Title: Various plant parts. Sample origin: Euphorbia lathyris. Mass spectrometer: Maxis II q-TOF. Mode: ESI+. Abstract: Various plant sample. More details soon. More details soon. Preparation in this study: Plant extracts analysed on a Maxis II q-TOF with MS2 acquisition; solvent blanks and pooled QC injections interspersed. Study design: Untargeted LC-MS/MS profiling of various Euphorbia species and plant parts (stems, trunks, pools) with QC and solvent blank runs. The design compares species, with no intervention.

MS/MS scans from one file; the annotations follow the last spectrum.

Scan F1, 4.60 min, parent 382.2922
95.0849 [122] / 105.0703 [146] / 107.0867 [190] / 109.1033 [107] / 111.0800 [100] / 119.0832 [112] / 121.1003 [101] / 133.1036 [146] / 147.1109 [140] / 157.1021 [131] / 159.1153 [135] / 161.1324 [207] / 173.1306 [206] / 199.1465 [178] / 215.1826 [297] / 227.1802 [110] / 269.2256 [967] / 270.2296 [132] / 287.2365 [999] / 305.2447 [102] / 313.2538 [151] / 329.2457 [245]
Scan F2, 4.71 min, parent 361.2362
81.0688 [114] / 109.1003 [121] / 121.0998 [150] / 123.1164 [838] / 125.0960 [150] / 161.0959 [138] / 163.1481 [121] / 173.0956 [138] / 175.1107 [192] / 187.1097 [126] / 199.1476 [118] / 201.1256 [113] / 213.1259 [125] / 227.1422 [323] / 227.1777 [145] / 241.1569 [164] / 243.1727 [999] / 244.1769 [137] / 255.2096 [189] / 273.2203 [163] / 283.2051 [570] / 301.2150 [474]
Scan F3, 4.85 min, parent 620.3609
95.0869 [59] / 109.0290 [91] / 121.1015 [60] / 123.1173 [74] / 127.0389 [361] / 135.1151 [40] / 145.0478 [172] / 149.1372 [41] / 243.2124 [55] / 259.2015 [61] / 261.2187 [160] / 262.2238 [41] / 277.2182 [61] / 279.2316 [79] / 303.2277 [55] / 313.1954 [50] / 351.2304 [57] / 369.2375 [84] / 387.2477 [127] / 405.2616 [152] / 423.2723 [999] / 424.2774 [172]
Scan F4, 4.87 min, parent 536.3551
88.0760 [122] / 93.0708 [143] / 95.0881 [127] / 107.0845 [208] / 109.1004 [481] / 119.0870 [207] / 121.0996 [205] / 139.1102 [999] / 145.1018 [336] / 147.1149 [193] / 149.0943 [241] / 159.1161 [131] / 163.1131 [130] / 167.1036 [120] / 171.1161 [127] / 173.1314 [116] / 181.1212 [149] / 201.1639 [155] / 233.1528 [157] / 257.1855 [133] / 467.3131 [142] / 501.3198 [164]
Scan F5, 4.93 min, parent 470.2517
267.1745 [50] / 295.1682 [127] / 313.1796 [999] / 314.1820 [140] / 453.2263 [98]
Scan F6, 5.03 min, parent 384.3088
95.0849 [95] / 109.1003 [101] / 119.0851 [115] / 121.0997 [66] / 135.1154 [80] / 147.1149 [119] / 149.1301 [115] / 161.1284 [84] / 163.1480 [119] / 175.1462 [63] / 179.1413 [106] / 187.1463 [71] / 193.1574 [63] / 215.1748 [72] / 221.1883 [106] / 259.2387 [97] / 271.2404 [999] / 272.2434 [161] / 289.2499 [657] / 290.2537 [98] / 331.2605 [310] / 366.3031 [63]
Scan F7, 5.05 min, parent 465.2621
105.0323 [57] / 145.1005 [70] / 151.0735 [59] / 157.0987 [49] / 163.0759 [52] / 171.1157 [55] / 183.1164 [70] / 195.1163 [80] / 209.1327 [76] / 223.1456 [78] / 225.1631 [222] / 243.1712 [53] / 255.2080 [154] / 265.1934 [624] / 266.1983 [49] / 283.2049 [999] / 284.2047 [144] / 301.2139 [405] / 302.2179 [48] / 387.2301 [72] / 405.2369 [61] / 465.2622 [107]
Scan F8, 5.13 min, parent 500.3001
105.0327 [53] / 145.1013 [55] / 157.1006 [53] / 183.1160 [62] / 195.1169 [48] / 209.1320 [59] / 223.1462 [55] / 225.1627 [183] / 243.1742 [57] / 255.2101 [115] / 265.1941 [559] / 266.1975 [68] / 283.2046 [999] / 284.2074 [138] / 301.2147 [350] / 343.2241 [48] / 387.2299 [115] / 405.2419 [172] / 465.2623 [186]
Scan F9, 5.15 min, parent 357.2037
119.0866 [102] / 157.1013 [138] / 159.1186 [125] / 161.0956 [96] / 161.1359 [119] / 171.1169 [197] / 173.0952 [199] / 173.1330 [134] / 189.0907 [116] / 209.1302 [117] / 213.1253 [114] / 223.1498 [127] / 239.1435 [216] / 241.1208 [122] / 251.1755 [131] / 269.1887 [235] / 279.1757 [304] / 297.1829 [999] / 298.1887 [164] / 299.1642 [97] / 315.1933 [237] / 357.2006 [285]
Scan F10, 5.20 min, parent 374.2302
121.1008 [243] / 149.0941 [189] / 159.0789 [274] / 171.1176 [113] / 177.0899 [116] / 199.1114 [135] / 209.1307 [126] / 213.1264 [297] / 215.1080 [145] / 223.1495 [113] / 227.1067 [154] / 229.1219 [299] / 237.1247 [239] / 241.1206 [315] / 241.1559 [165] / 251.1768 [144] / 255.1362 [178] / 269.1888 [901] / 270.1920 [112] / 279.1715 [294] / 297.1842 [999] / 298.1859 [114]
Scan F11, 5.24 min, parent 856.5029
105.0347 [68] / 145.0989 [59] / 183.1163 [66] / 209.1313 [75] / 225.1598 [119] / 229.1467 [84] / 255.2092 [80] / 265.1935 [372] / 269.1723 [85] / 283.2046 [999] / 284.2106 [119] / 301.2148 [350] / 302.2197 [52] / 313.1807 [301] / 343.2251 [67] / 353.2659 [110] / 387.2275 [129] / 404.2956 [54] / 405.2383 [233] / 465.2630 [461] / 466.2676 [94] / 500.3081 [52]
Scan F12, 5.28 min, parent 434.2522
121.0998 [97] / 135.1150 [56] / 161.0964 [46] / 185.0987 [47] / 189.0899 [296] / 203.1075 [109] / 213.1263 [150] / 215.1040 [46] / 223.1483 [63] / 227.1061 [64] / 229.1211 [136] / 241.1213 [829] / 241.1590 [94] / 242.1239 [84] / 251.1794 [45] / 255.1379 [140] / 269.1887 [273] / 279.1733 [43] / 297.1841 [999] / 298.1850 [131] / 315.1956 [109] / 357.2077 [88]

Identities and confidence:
F1 (382.2922): C22H40NO4+; most likely C22H36O4 as [M+NH4]+. No structure assigned. Confidence 0.92.
Fragment ions: 329.2457 = C22H33O2+ loss of 2 H2O + NH3; 305.2447 = C20H33O2+ loss of C2H7NO2; 287.2365 = C20H31O+ loss of C2H9NO3; 269.2256 = C20H29+; 199.1465 = C15H19+; 173.1306 = C13H17+; 159.1153 = C12H15+; 111.0800 = C7H11O+; 105.0703 = C8H9+; 95.0849 = C7H11+
F2 (361.2362): Ion formula C22H33O4+; adduct and structure open. Confidence 1.00.
Fragment ions: 301.2150 = C20H29O2+ loss of C2H4O2; 283.2051 = C20H27O+ loss of C2H6O3; 273.2203 = C19H29O+ loss of C3H4O3; 255.2096 = C19H27+; 243.1727 = C17H23O+; 241.1569 = C17H21O+; 227.1777 = C17H23+; 227.1422 = C16H19O+; 213.1259 = C15H17O+; 201.1256 = C14H17O+; 199.1476 = C15H19+; 187.1097 = C13H15O+; 175.1107 = C12H15O+; 173.0956 = C12H13O+; 163.1481 = C12H19+; 161.0959 = C11H13O+; 125.0960 = C8H13O+; 123.1164 = C9H15+; 109.1003 = C8H13+; 81.0688 = C6H9+
F3 (620.3609): C30H54NO12+; most likely C30H50O12 as [M+NH4]+. No structure assigned. Likely class: Fatty Acyls. Confidence 0.96.
Structure candidates for C30H50O12 [M+NH4]+, most likely first: CCC=CCC=CCC=CCCCCCCCC(=O)OCC1(OC2OC(CO)C(O)C(O)C2O)OC(CO)C(O)C1O, p=0.06; CCC=CCC=CCC=CCCCCCCCC(=O)OCC1OC(CO)(OC2OC(CO)C(O)C(O)C2O)C(O)C1O, p=0.05; CCC=CCC=CCC=CCCCCCCCC(=O)OCC1OC(OC2(CO)OC(CO)C(O)C2O)C(O)C(O)C1O, p=0.05; none of these, p=0.84
Fragment ions: 423.2723 = C24H39O6+; 313.1954 = C24H25+; 279.2316 = C18H31O2+; 261.2187 = C18H29O+; 145.0478 = C6H9O4+; 135.1151 = C10H15+; 127.0389 = C6H7O3+
F4 (536.3551): C30H50NO7+; most likely C30H46O7 as [M+NH4]+. No structure assigned. Confidence 0.95.
Fragment ions: 501.3198 = C30H45O6+ loss of H2O + NH3; 233.1528 = C15H21O2+; 201.1639 = C15H21+; 181.1212 = C11H17O2+; 173.1314 = C13H17+; 171.1161 = C13H15+; 159.1161 = C12H15+; 149.0943 = C10H13O+; 147.1149 = C11H15+; 139.1102 = C9H15O+; 109.1004 = C8H13+; 107.0845 = C8H11+
F5 (470.2517): C27H36NO6+; most likely C27H32O6 as [M+NH4]+. No structure assigned.
Fragment ions: 453.2263 = C27H33O6+ loss of NH3; 313.1796 = C20H25O3+; 295.1682 = C20H23O2+; 267.1745 = C19H23O+
F6 (384.3088): C22H42NO4+; most likely C22H38O4 as [M+NH4]+. No structure assigned. Confidence 0.99.
Fragment ions: 331.2605 = C22H35O2+ loss of 2 H2O + NH3; 289.2499 = C20H33O+ loss of C2H9NO3; 271.2404 = C20H31+; 221.1883 = C15H25O+; 193.1574 = C13H21O+; 187.1463 = C14H19+; 179.1413 = C12H19O+; 175.1462 = C13H19+; 163.1480 = C12H19+; 147.1149 = C11H15+; 135.1154 = C10H15+; 119.0851 = C9H11+; 109.1003 = C8H13+; 95.0849 = C7H11+
F7 (465.2621): Ion formula C29H37O5+; adduct and structure open. Confidence 0.98.
Fragment ions: 465.2622 = precursor; 387.2301 = C27H31O2+ loss of C2H6O3; 301.2139 = C20H29O2+; 283.2049 = C20H27O+; 265.1934 = C20H25+; 255.2080 = C19H27+; 225.1631 = C17H21+; 223.1456 = C17H19+; 195.1163 = C15H15+; 183.1164 = C14H15+; 171.1157 = C13H15+; 151.0735 = C9H11O2+; 145.1005 = C11H13+; 105.0323 = C7H5O+
F8 (500.3001): C29H42NO6+; most likely C29H38O6 as [M+NH4]+. No structure assigned. Confidence 0.99.
Fragment ions: 465.2623 = C29H37O5+ loss of H2O + NH3; 405.2419 = C27H33O3+ loss of C2H9NO3; 387.2299 = C27H31O2+; 343.2241 = C22H31O3+; 301.2147 = C20H29O2+; 283.2046 = C20H27O+; 265.1941 = C20H25+; 255.2101 = C19H27+; 243.1742 = C17H23O+; 225.1627 = C17H21+; 223.1462 = C17H19+; 209.1320 = C16H17+; 195.1169 = C15H15+; 183.1160 = C14H15+; 157.1006 = C12H13+; 145.1013 = C11H13+; 105.0327 = C7H5O+
F9 (357.2037): Ion formula C22H29O4+; adduct and structure open. Confidence 1.00.
Fragment ions: 357.2006 = precursor; 315.1933 = C20H27O3+ loss of C2H2O; 299.1642 = C19H23O3+ loss of C3H6O; 297.1829 = C20H25O2+ loss of C2H4O2; 269.1887 = C19H25O+ loss of C3H4O3; 241.1208 = C16H17O2+; 213.1253 = C15H17O+; 209.1302 = C16H17+; 189.0907 = C12H13O2+; 173.0952 = C12H13O+; 171.1169 = C13H15+; 161.0956 = C11H13O+; 157.1013 = C12H13+
F10 (374.2302): C22H32NO4+; most likely C22H28O4 as [M+NH4]+. No structure assigned. Confidence 0.98.
Fragment ions: 297.1842 = C20H25O2+ loss of C2H7NO2; 279.1715 = C20H23O+ loss of C2H9NO3; 269.1888 = C19H25O+; 255.1362 = C17H19O2+; 251.1768 = C19H23+; 241.1559 = C17H21O+; 241.1206 = C16H17O2+; 229.1219 = C15H17O2+; 227.1067 = C15H15O2+; 213.1264 = C15H17O+; 209.1307 = C16H17+; 199.1114 = C14H15O+; 177.0899 = C11H13O2+; 159.0789 = C11H11O+
F11 (856.5029): Unknown.
F12 (434.2522): C24H36NO6+; most likely C24H32O6 as [M+NH4]+. No structure assigned.
Fragment ions: 297.1841 = C20H25O2+; 269.1887 = C19H25O+; 255.1379 = C17H19O2+; 251.1794 = C19H23+; 241.1213 = C16H17O2+; 229.1211 = C15H17O2+; 227.1061 = C15H15O2+; 223.1483 = C17H19+; 215.1040 = C14H15O2+; 213.1263 = C15H17O+; 189.0899 = C12H13O2+; 135.1150 = C10H15+
